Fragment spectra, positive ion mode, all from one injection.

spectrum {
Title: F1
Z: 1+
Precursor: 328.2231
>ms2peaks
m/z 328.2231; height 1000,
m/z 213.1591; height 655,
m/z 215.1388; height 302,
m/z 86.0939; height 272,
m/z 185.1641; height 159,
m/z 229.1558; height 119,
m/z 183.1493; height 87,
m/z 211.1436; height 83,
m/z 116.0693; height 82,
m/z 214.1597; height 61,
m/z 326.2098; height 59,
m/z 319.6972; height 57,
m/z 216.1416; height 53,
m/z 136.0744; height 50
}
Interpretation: C16H30N3O4+; most likely C16H29N3O4 as [M+H]+. No structure assigned. Likely class: Carboxylic acids and derivatives. (p = 0.97). It comes off at 147 s.
Peaks: 328.2231 C16H30N3O4+ (precursor) | 229.1558 C14H19N3+• | 215.1388 C10H19N2O3+ loss of C6H11NO | 213.1591 C11H21N2O2+ loss of C5H9NO2 | 211.1436 C11H19N2O2+ loss of C5H11NO2 | 185.1641 C10H21N2O+ loss of C6H9NO3 | 183.1493 C10H19N2O+ loss of C6H11NO3 | 136.0744 C8H10NO+ loss of C8H20N2O3 | 116.0693 C5H10NO2+
Structure candidates for C16H29N3O4 [M+H]+, most likely first: Leu-Val-Pro, CC(C)CC(N)C(=O)NC(C(=O)N1CCCC1C(=O)O)C(C)C: 0.06 | Ile-Val-Pro, CCC(C)C(N)C(=O)NC(C(=O)N1CCCC1C(=O)O)C(C)C: 0.04 | Val-Leu-Pro, CC(C)CC(NC(=O)C(N)C(C)C)C(=O)N1CCCC1C(=O)O: 0.03 | something else: 0.87

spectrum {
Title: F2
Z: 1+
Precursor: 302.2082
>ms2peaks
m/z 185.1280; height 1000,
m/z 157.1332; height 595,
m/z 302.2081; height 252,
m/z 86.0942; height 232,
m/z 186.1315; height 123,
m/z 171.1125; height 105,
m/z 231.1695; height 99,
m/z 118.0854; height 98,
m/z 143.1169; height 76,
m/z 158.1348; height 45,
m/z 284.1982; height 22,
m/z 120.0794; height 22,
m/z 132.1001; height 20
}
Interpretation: C14H28N3O4+; most likely C14H27N3O4 as [M+H]+. No structure assigned. (p = 1.00). It comes off at 139 s.
Peaks: 302.2081 C14H28N3O4+ (precursor) | 231.1695 C11H23N2O3+ loss of C3H5NO | 185.1280 C9H17N2O2+ loss of C5H11NO2 | 171.1125 C8H15N2O2+ loss of C6H13NO2 | 157.1332 C8H17N2O+ loss of C6H11NO3 | 143.1169 C7H15N2O+ loss of C7H13NO3 | 118.0854 C5H12NO2+ loss of C9H16N2O2
Structure candidates for C14H27N3O4 [M+H]+, most likely first: Ala-Leu-Val, CC(C)CC(NC(=O)C(C)N)C(=O)NC(C(=O)O)C(C)C: 0.18 | Ala-Ile-Val, CCC(C)C(NC(=O)C(C)N)C(=O)NC(C(=O)O)C(C)C: 0.09 | Ala-Val-Leu, CC(C)CC(NC(=O)C(NC(=O)C(C)N)C(C)C)C(=O)O: 0.03 | something else: 0.70

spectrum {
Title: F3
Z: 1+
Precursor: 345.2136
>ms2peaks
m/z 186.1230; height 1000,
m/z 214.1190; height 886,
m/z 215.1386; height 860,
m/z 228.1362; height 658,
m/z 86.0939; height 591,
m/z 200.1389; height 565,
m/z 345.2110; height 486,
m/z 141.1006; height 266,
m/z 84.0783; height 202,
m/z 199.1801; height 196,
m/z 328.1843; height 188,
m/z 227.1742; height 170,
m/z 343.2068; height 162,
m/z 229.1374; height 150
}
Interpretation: C15H29N4O5+; most likely C15H28N4O5 as [M+H]+. No structure assigned. (p = 0.98). It comes off at 132 s.
Peaks: 345.2110 C15H29N4O5+ (precursor) | 328.1843 C15H26N3O5+ loss of NH3 | 228.1362 C13H16N4+• | 227.1742 C12H23N2O2+ loss of C3H6N2O3 | 215.1386 C10H19N2O3+ loss of C5H10N2O2 | 200.1389 C9H18N3O2+ loss of C6H11NO3 | 199.1801 C11H23N2O+ loss of C4H6N2O4 | 186.1230 C8H16N3O2+ loss of C7H13NO3
Structure candidates for C15H28N4O5 [M+H]+, most likely first: Asn-Val-Ile, CCC(C)C(NC(=O)C(NC(=O)C(N)CC(N)=O)C(C)C)C(=O)O: 0.07 | Asn-Val-Leu, CC(C)CC(NC(=O)C(NC(=O)C(N)CC(N)=O)C(C)C)C(=O)O: 0.05 | Asn-Ile-Val, CCC(C)C(NC(=O)C(N)CC(N)=O)C(=O)NC(C(=O)O)C(C)C: 0.03 | something else: 0.85

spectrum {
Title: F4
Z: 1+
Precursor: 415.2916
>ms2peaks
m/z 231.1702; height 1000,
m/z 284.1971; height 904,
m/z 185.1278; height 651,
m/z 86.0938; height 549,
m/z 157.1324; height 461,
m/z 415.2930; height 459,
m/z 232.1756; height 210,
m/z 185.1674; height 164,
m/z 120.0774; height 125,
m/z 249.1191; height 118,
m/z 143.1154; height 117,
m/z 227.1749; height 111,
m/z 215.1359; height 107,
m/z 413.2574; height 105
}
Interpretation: C20H39N4O5+; most likely C20H38N4O5 as [M+H]+. No structure assigned. (p = 0.95). It comes off at 190 s.
Peaks: 415.2930 C20H39N4O5+ (precursor) | 249.1191 C8H17N4O5+ loss of C12H22 | 231.1702 C11H23N2O3+ loss of C9H16N2O2 | 227.1749 C12H23N2O2+ loss of C8H16N2O3 | 185.1278 C9H17N2O2+ | 157.1324 C8H17N2O+

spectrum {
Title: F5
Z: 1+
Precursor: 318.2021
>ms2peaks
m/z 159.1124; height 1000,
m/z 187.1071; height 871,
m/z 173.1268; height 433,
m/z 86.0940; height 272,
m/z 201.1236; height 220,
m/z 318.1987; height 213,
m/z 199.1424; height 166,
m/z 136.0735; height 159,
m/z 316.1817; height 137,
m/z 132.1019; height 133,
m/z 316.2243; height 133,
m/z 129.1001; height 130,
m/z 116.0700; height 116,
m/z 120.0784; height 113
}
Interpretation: C14H28N3O5+; most likely C14H27N3O5 as [M+H]+. No structure assigned. Likely class: Carboxylic acids and derivatives. (p = 0.97). It comes off at 133 s.
Peaks: 318.1987 C14H28N3O5+ (precursor) | 199.1424 C10H19N2O2+ loss of C4H9NO3 | 187.1071 C8H15N2O3+ loss of C6H13NO2 | 173.1268 C8H17N2O2+ loss of C6H11NO3 | 159.1124 C7H15N2O2+ loss of C7H13NO3 | 132.1019 C6H14NO2+ loss of C8H14N2O3 | 116.0700 C5H10NO2+
Structure candidates for C14H27N3O5 [M+H]+, most likely first: Ser-Val-Ile, CCC(C)C(NC(=O)C(NC(=O)C(N)CO)C(C)C)C(=O)O: 0.12 | Ser-Val-Leu, CC(C)CC(NC(=O)C(NC(=O)C(N)CO)C(C)C)C(=O)O: 0.06 | something else: 0.82

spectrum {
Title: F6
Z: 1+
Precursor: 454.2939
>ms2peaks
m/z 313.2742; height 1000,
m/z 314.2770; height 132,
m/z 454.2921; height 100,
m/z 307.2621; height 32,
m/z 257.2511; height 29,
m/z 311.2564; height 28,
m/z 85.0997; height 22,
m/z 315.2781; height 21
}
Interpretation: Level 3: LPE 16:0 | C21H44NO7P | [M+H]+. It comes off at 443 s.

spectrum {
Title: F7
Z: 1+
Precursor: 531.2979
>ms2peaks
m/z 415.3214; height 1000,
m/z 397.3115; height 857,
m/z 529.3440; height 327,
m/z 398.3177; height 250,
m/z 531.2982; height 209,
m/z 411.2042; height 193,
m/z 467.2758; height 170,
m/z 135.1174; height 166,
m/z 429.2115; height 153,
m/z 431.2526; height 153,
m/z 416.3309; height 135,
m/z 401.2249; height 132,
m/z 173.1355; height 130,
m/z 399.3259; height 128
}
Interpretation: Ion formula C27H47O8S+; adduct and structure open. Likely class: Steroids and steroid derivatives. (p = 0.93). It comes off at 356 s.
Peaks: 531.2982 C27H47O8S+ (precursor) | 415.3214 C24H47O3S+ loss of C3O5 | 411.2042 C18H35O8S+ loss of C9H12 | 399.3259 C24H47O2S+ loss of C3O6 | 397.3115 C24H45O2S+ loss of C3H2O6 | 173.1355 C10H21S+
Structure candidates for C27H48O9S [M+H-H2O]+, most likely first: 5beta-scymnol sulfate, CC(CCC(O)C(CO)COS(=O)(=O)O)C1CCC2C3C(O)CC4CC(O)CCC4(C)C3CC(O)C12C: 0.22 | something else: 0.78

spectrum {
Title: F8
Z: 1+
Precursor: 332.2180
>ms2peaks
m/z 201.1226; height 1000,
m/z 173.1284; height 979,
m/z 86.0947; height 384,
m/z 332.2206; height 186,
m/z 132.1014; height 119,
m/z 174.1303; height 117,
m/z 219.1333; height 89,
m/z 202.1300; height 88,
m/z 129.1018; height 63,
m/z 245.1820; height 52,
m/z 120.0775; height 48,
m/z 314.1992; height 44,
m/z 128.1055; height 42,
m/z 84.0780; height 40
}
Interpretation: C15H30N3O5+; most likely C15H29N3O5 as [M+H]+. No structure assigned. (p = 0.98). It comes off at 159 s.
Peaks: 219.1333 C9H19N2O4+ loss of C6H11NO | 201.1226 C9H17N2O3+ loss of C6H13NO2 | 173.1284 C8H17N2O2+ loss of C7H13NO3 | 132.1014 C6H14NO2+ | 129.1018 C6H13N2O+ | 128.1055 C7H14NO+
Structure candidates for C15H29N3O5 [M+H]+, most likely first: Ser-Leu-Leu, CC(C)CC(NC(=O)C(CC(C)C)NC(=O)C(N)CO)C(=O)O: 0.23 | Ser-Leu-Ile, CCC(C)C(NC(=O)C(CC(C)C)NC(=O)C(N)CO)C(=O)O: 0.09 | Ser-Ile-Leu, CCC(C)C(NC(=O)C(N)CO)C(=O)NC(CC(C)C)C(=O)O: 0.07 | Ser-Ile-Ile, CCC(C)C(NC(=O)C(NC(=O)C(N)CO)C(C)CC)C(=O)O: 0.05 | something else: 0.56

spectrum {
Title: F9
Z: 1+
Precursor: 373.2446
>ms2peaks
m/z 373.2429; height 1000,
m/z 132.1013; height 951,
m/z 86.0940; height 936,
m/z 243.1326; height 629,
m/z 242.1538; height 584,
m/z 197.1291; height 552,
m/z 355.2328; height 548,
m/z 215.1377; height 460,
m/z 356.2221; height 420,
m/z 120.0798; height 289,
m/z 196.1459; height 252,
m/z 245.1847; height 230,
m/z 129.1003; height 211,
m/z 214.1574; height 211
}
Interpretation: C17H33N4O5+; most likely C17H32N4O5 as [M+H]+. No structure assigned. (p = 0.97). It comes off at 160 s.
Peaks: 373.2429 C17H33N4O5+ (precursor) | 355.2328 C17H31N4O4+ loss of H2O | 245.1847 C12H25N2O3+ loss of C5H8N2O2 | 243.1326 C11H19N2O4+ loss of C6H14N2O | 242.1538 C16H20NO+ loss of CH13N3O4 | 215.1377 C10H19N2O3+ loss of C7H14N2O2 | 214.1574 C15H20N+ loss of C2H13N3O5 | 132.1013 C6H14NO2+ | 120.0798 C8H10N+

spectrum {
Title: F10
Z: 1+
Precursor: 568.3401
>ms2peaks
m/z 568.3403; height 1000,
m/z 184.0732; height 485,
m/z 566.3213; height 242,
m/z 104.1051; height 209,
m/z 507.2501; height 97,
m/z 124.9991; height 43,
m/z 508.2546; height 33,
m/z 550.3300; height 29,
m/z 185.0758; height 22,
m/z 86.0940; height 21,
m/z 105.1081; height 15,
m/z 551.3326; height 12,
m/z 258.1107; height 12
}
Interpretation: [M+H]+ of LPC 22:6, C30H50NO7P (rule-based lipid annotation). It comes off at 443 s.
Peaks: 568.3403 C30H51NO7P+ (precursor) | 184.0732 C5H15NO4P+ | 124.9991 C2H6O4P+

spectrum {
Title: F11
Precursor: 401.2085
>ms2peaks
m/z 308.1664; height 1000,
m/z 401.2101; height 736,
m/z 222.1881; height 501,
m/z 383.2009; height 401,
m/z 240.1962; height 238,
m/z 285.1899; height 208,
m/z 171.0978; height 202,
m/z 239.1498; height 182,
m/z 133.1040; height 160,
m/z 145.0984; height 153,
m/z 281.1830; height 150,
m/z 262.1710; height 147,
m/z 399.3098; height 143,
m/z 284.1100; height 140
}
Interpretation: Unassigned. It comes off at 327 s.

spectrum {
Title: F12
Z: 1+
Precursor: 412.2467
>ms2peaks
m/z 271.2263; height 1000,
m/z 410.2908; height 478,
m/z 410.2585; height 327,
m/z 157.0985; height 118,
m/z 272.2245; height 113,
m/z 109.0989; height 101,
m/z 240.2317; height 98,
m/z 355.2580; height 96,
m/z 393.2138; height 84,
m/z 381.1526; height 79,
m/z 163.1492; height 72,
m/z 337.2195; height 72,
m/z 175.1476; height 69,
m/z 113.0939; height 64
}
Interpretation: [M+H]+ of LPE 13:0, C18H38NO7P (rule-based lipid annotation). It comes off at 368 s.
Peaks: 271.2263 C16H31O3+ loss of C2H8NO4P | 240.2317 C15H30NO+ loss of C3H9O6P | 175.1476 C13H19+

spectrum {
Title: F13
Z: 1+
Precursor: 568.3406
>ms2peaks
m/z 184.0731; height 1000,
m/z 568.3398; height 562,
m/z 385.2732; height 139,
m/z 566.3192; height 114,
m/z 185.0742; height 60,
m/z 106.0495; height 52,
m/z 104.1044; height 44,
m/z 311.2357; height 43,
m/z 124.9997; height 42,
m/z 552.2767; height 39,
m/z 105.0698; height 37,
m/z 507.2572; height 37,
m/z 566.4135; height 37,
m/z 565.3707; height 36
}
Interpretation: Ion formula C30H51NO7P+; adduct and structure open. (p = 0.99). It comes off at 438 s.
Peaks: 568.3398 C30H51NO7P+ (precursor) | 385.2732 C25H37O3+ loss of C5H14NO4P | 311.2357 C22H31O+ | 184.0731 C5H15NO4P+ | 124.9997 C2H6O4P+ | 106.0495 C3H8NO3+

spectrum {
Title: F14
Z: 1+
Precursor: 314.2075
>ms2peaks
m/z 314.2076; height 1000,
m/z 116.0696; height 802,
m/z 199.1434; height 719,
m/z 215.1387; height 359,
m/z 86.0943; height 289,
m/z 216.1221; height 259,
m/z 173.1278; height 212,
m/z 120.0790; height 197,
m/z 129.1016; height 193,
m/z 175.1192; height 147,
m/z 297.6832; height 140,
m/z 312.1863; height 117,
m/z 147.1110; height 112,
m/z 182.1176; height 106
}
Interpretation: C15H28N3O4+; most likely C15H27N3O4 as [M+H]+. No structure assigned. (p = 0.96). It comes off at 127 s.
Peaks: 314.2076 C15H28N3O4+ (precursor) | 216.1221 C10H18NO4+ loss of C5H10N2 | 215.1387 C10H19N2O3+ loss of C5H9NO | 199.1434 C10H19N2O2+ loss of C5H9NO2 | 182.1176 C10H16NO2+ loss of C5H12N2O2 | 173.1278 C8H17N2O2+ loss of C7H11NO2 | 129.1016 C6H13N2O+ loss of C9H15NO3 | 116.0696 C5H10NO2+ loss of C10H18N2O2

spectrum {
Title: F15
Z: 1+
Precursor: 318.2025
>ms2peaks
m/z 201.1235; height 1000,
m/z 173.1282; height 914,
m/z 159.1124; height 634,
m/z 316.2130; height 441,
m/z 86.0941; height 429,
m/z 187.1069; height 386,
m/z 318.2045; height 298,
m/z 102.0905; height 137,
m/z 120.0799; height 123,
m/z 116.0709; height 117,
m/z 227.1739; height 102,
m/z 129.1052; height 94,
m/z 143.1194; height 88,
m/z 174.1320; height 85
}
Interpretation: C14H28N3O5+; most likely C14H27N3O5 as [M+H]+. No structure assigned. (p = 0.99). It comes off at 136 s.
Peaks: 318.2045 C14H28N3O5+ (precursor) | 227.1739 C12H23N2O2+ loss of C2H5NO3 | 201.1235 C9H17N2O3+ loss of C5H11NO2 | 187.1069 C8H15N2O3+ loss of C6H13NO2 | 173.1282 C8H17N2O2+ loss of C6H11NO3 | 159.1124 C7H15N2O2+ loss of C7H13NO3 | 120.0799 C8H10N+ loss of C6H18N2O5 | 116.0709 C5H10NO2+ | 102.0905 C5H12NO+

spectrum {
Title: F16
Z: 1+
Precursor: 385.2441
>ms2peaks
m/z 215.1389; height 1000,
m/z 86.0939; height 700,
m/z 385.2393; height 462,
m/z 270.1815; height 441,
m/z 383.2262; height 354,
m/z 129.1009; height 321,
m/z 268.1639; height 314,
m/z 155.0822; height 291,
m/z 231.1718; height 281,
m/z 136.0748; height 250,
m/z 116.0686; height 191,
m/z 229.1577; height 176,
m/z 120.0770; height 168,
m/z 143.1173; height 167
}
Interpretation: C18H33N4O5+; most likely C18H32N4O5 as [M+H]+. No structure assigned. (p = 0.92). It comes off at 161 s.
Peaks: 385.2393 C18H33N4O5+ (precursor) | 268.1639 C13H22N3O3+ loss of C5H11NO2 | 231.1718 C14H21N3+• | 229.1577 C16H21O+ loss of C2H12N4O4 | 215.1389 C10H19N2O3+ loss of C8H14N2O2 | 143.1173 C7H15N2O+ | 136.0748 C8H10NO+ | 129.1009 C6H13N2O+ | 120.0770 C3H10N3O2+

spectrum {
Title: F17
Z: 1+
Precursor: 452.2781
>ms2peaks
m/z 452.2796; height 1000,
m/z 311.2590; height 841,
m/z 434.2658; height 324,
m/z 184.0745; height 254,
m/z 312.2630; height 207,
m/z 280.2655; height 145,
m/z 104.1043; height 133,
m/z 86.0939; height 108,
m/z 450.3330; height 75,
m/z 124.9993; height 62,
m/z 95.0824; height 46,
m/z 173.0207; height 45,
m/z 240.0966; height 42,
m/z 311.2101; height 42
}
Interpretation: Formula only (level 4): ion C21H43NO7P+; adduct uncertain. It comes off at 420 s.
Peaks: 452.2796 C21H43NO7P+ (precursor) | 434.2658 C21H41NO6P+ loss of H2O | 184.0745 C12H10NO+ | 173.0207 C3H10O6P+ | 124.9993 C2H6O4P+

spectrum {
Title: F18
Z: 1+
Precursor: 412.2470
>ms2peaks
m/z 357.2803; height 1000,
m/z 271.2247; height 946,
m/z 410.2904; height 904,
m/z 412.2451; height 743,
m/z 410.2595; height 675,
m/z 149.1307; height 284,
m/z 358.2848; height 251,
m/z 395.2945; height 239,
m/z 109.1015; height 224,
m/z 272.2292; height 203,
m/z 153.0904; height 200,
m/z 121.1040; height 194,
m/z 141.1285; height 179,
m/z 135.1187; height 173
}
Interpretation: Level 3: LPE 13:0 | C18H38NO7P | [M+H]+. It comes off at 377 s.
Peaks: 412.2451 C18H39NO7P+ (precursor) | 271.2247 C16H31O3+ loss of C2H8NO4P | 153.0904 C9H13O2+ | 109.1015 C8H13+

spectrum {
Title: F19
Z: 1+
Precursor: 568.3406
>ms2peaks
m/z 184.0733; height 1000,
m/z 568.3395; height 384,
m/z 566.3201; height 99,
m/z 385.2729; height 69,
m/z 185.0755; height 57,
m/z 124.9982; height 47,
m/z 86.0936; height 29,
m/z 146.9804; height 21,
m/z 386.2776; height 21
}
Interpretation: Ion formula C30H51NO7P+; adduct and structure open. Likely class: Glycerophospholipids. (p = 0.99). It comes off at 436 s.
Peaks: 568.3395 C30H51NO7P+ (precursor) | 385.2729 C25H37O3+ loss of C5H14NO4P | 184.0733 C5H15NO4P+

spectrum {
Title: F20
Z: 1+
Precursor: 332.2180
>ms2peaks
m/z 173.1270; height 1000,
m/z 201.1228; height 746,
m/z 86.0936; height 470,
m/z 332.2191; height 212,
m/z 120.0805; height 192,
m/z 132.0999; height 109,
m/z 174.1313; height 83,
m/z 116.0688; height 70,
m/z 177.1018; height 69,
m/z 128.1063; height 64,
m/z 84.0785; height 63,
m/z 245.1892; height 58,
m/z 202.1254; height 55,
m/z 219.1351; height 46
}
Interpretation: C15H30N3O5+; most likely C15H29N3O5 as [M+H]+. No structure assigned. (p = 0.98). It comes off at 158 s.
Peaks: 332.2191 C15H30N3O5+ (precursor) | 201.1228 C9H17N2O3+ loss of C6H13NO2 | 177.1018 C10H13N2O+ loss of C5H17NO4 | 173.1270 C8H17N2O2+ loss of C7H13NO3 | 128.1063 C7H14NO+ | 120.0805 C8H10N+
Structure candidates for C15H29N3O5 [M+H]+, most likely first: Ser-Leu-Leu, CC(C)CC(NC(=O)C(CC(C)C)NC(=O)C(N)CO)C(=O)O: 0.23 | Ser-Leu-Ile, CCC(C)C(NC(=O)C(CC(C)C)NC(=O)C(N)CO)C(=O)O: 0.09 | Ser-Ile-Leu, CCC(C)C(NC(=O)C(N)CO)C(=O)NC(CC(C)C)C(=O)O: 0.07 | Ser-Ile-Ile, CCC(C)C(NC(=O)C(NC(=O)C(N)CO)C(C)CC)C(=O)O: 0.05 | something else: 0.56

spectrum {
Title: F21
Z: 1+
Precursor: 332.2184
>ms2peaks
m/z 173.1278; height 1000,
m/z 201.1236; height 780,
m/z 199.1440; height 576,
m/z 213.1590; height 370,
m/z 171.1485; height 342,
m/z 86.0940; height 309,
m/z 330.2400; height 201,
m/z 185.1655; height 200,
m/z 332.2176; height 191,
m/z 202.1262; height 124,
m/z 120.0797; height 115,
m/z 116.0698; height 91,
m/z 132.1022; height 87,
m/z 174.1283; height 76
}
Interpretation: C15H30N3O5+; most likely C15H29N3O5 as [M+H]+. No structure assigned. (p = 0.93). It comes off at 153 s.
Peaks: 332.2176 C15H30N3O5+ (precursor) | 213.1590 C11H21N2O2+ loss of C4H9NO3 | 199.1440 C10H19N2O2+ loss of C5H11NO3 | 173.1278 C8H17N2O2+ loss of C7H13NO3 | 171.1485 C9H19N2O+ loss of C6H11NO4 | 132.1022 C6H14NO2+ | 120.0797 C8H10N+ | 116.0698 C5H10NO2+
Structure candidates for C15H29N3O5 [M+H]+, most likely first: Thr-Val-Leu, CC(C)CC(NC(=O)C(NC(=O)C(N)C(C)O)C(C)C)C(=O)O: 0.11 | Thr-Val-Ile, CCC(C)C(NC(=O)C(NC(=O)C(N)C(C)O)C(C)C)C(=O)O: 0.04 | something else: 0.85

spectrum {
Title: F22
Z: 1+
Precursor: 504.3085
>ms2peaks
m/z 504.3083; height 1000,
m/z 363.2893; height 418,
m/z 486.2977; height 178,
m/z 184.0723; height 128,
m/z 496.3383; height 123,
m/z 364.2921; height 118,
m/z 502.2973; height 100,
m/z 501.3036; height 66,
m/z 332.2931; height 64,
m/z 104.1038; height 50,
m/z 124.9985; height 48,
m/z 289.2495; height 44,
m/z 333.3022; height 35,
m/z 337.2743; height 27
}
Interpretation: Ion formula C25H47NO7P+; adduct and structure open. (p = 0.90). It comes off at 456 s.
Peaks: 504.3083 C25H47NO7P+ (precursor) | 486.2977 C25H45NO6P+ loss of H2O | 363.2893 C23H39O3+ loss of C2H8NO4P | 332.2931 C22H38NO+ loss of C3H9O6P | 184.0723 C5H15NO4P+ | 124.9985 C2H6O4P+

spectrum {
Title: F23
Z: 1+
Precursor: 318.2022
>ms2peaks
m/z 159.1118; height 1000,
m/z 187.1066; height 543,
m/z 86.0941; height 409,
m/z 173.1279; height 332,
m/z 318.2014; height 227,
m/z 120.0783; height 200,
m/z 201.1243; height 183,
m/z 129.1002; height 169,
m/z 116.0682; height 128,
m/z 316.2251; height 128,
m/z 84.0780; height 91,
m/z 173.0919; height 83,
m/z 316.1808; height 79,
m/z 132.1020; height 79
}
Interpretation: C14H28N3O5+; most likely C14H27N3O5 as [M+H]+. No structure assigned. (p = 0.96). It comes off at 134 s.
Peaks: 318.2014 C14H28N3O5+ (precursor) | 201.1243 C12H15N3+• | 187.1066 C8H15N2O3+ loss of C6H13NO2 | 173.1279 C8H17N2O2+ loss of C6H11NO3 | 173.0919 C7H13N2O3+ loss of C7H15NO2 | 159.1118 C7H15N2O2+ loss of C7H13NO3 | 132.1020 C6H14NO2+ loss of C8H14N2O3
Structure candidates for C14H27N3O5 [M+H]+, most likely first: Ser-Val-Ile, CCC(C)C(NC(=O)C(NC(=O)C(N)CO)C(C)C)C(=O)O: 0.12 | Ser-Val-Leu, CC(C)CC(NC(=O)C(NC(=O)C(N)CO)C(C)C)C(=O)O: 0.06 | something else: 0.82

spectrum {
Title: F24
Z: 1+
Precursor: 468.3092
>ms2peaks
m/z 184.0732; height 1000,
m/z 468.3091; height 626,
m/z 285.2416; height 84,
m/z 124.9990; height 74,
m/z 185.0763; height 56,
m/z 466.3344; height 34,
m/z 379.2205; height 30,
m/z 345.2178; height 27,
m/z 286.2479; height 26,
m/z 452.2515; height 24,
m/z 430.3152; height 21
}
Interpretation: Ion formula C22H47NO7P+; adduct and structure open. (p = 1.00). It comes off at 397 s.
Peaks: 468.3091 C22H47NO7P+ (precursor) | 285.2416 C17H33O3+ loss of C5H14NO4P | 184.0732 C5H15NO4P+ | 124.9990 C2H6O4P+

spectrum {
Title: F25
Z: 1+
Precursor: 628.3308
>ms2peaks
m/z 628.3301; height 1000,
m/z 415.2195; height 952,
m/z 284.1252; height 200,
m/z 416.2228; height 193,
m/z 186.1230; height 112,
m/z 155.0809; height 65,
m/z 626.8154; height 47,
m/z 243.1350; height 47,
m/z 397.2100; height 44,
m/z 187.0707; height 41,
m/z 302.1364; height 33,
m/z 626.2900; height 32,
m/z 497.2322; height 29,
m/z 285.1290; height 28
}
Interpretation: C27H46N7O10+; most likely C27H45N7O10 as [M+H]+. No structure assigned. (p = 0.98). It comes off at 150 s.
Peaks: 628.3301 C27H46N7O10+ (precursor) | 243.1350 C12H15N6+ | 187.0707 C7H11N2O4+ | 186.1230 C8H16N3O2+ | 155.0809 C7H11N2O2+
Structure candidates for C27H45N7O10 [M+H]+, most likely first: CCC(C)C(NC(=O)C(CCC(=O)O)NC(=O)CNC(=O)C1CCCN1C(=O)C(NC(=O)C(N)CC(N)=O)C(C)C)C(=O)O (in silico): 0.08 | CC(C)CC(NC(=O)C(CCC(=O)O)NC(=O)CNC(=O)C1CCCN1C(=O)C(NC(=O)C(N)CC(N)=O)C(C)C)C(=O)O (in silico): 0.03 | something else: 0.89

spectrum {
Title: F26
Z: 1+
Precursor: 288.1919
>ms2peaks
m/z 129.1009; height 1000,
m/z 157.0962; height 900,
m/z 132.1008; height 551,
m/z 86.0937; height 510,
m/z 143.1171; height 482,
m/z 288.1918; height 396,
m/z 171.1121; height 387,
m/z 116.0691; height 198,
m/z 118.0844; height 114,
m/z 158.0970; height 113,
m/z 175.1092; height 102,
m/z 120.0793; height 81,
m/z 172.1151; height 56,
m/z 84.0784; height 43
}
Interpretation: C13H26N3O4+; most likely C13H25N3O4 as [M+H]+. No structure assigned. Likely class: Carboxylic acids and derivatives. (p = 0.99). It comes off at 134 s.
Peaks: 288.1918 C13H26N3O4+ (precursor) | 175.1092 C10H13N3+• | 171.1121 C8H15N2O2+ loss of C5H11NO2 | 157.0962 C7H13N2O2+ loss of C6H13NO2 | 143.1171 C7H15N2O+ loss of C6H11NO3 | 132.1008 C6H14NO2+ loss of C7H12N2O2 | 129.1009 C6H13N2O+ loss of C7H13NO3 | 120.0793 C8H10N+ loss of C5H16N2O4 | 116.0691 C5H10NO2+ loss of C8H16N2O2
Structure candidates for C13H25N3O4 [M+H]+, most likely first: Gly-Val-Leu, CC(C)CC(NC(=O)C(NC(=O)CN)C(C)C)C(=O)O: 0.16 | Gly-Leu-Val, CC(C)CC(NC(=O)CN)C(=O)NC(C(=O)O)C(C)C: 0.11 | Gly-Val-Ile, CCC(C)C(NC(=O)C(NC(=O)CN)C(C)C)C(=O)O: 0.09 | Gly-Ile-Val, CCC(C)C(NC(=O)CN)C(=O)NC(C(=O)O)C(C)C: 0.07 | something else: 0.57

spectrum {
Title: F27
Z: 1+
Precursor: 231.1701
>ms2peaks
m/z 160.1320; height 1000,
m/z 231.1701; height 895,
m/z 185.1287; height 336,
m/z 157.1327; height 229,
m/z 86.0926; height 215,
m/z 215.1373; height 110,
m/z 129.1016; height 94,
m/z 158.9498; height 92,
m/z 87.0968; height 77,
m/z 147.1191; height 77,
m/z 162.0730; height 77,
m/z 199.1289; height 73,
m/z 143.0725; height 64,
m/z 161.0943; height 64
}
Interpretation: C11H23N2O3+; most likely C11H22N2O3 as [M+H]+. No structure assigned. (p = 0.94). It comes off at 162 s.
Peaks: 231.1701 C11H23N2O3+ (precursor) | 215.1373 C10H19N2O3+ loss of CH4 | 160.1320 C8H18NO2+ loss of C3H5NO | 157.1327 C8H17N2O+ loss of C3H6O2 | 129.1016 C6H13N2O+ loss of C5H10O2

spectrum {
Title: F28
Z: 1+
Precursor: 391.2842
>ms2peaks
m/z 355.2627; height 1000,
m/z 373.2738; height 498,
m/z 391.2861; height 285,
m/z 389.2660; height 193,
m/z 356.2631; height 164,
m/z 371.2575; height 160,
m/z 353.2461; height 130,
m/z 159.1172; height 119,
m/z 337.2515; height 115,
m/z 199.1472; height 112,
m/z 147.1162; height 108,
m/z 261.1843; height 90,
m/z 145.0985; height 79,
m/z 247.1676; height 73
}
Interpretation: Ion formula C24H39O4+; adduct and structure open. Likely class: Steroids and steroid derivatives. (p = 1.00). It comes off at 293 s.
Peaks: 391.2861 C24H39O4+ (precursor) | 373.2738 C24H37O3+ loss of H2O | 355.2627 C24H35O2+ loss of 2 H2O | 337.2515 C24H33O+ loss of 3 H2O | 261.1843 C17H25O2+ loss of C7H14O2 | 247.1676 C16H23O2+ loss of C8H16O2 | 199.1472 C15H19+ loss of C9H20O4 | 147.1162 C11H15+

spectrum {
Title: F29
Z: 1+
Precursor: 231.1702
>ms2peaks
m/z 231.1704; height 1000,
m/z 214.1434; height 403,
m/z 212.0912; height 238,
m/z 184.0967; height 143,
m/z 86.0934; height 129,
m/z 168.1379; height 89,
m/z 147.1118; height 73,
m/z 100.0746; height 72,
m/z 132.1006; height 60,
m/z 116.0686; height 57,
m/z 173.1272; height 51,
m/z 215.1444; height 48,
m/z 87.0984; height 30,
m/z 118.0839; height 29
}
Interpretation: C11H23N2O3+; most likely C11H22N2O3 as [M+H]+. No structure assigned. (p = 0.98). It comes off at 124 s.
Peaks: 231.1704 C11H23N2O3+ (precursor) | 214.1434 C11H20NO3+ loss of NH3 | 173.1272 C8H17N2O2+ loss of C3H6O | 168.1379 C10H18NO+ loss of CH5NO2 | 147.1118 C6H15N2O2+ loss of C5H8O | 132.1006 C6H14NO2+ loss of C5H9NO | 100.0746 C5H10NO+ loss of C6H13NO2
Structure candidates for C11H22N2O3 [M+H]+, most likely first: 2-(5-aminopentanoylamino)-4-methylpentanoic acid, CC(C)CC(NC(=O)CCCCN)C(=O)O: 0.36 | 2-(5-aminopentanoylamino)-3-methylpentanoic acid, CCC(C)C(NC(=O)CCCCN)C(=O)O (in silico): 0.03 | something else: 0.61

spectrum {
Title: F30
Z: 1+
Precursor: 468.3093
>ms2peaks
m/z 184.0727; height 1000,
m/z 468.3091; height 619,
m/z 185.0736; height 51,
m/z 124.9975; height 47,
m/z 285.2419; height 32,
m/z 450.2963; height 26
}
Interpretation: Ion formula C22H47NO7P+; adduct and structure open. (p = 1.00). It comes off at 395 s.
Peaks: 468.3091 C22H47NO7P+ (precursor) | 184.0727 C5H15NO4P+

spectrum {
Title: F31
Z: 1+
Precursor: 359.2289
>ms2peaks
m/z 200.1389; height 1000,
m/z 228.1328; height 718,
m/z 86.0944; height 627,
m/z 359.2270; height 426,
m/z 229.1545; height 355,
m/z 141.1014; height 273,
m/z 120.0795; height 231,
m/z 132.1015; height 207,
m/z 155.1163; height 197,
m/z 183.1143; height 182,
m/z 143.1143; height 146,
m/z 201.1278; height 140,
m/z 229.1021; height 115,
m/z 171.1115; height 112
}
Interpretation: C16H31N4O5+; most likely C16H30N4O5 as [M+H]+. No structure assigned. (p = 0.91). It comes off at 152 s.
Peaks: 359.2270 C16H31N4O5+ (precursor) | 229.1545 C11H21N2O3+ loss of C5H10N2O2 | 228.1328 C10H18N3O3+ loss of C6H13NO2 | 200.1389 C9H18N3O2+ loss of C7H13NO3 | 171.1115 C8H15N2O2+ loss of C8H16N2O3 | 155.1163 C8H15N2O+ | 141.1014 C7H13N2O+ | 132.1015 C6H14NO2+ | 120.0795 C8H10N+

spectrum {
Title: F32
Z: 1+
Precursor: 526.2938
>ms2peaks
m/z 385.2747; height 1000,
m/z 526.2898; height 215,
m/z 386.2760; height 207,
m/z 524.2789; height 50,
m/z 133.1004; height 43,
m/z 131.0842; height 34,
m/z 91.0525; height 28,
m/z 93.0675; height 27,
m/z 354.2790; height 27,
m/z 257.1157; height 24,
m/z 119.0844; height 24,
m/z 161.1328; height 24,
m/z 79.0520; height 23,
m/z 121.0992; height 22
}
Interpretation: [M+H]+ of LPE 22:6, C27H44NO7P (rule-based lipid annotation). It comes off at 433 s.
Peaks: 526.2898 C27H45NO7P+ (precursor) | 133.1004 C10H13+

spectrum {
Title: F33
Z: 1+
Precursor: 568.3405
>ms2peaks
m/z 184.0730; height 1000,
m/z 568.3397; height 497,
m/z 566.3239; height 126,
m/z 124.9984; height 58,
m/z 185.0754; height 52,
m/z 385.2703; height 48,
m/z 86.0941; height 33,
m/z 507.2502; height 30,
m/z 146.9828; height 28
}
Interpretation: Ion formula C30H51NO7P+; adduct and structure open. (p = 0.99). It comes off at 435 s.
Peaks: 568.3397 C30H51NO7P+ (precursor) | 385.2703 C18H42O6P+ loss of C12H9NO | 184.0730 C5H15NO4P+ | 124.9984 C2H6O4P+

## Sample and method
Sample origin: Mus musculus
MS platform: maXis
Preparation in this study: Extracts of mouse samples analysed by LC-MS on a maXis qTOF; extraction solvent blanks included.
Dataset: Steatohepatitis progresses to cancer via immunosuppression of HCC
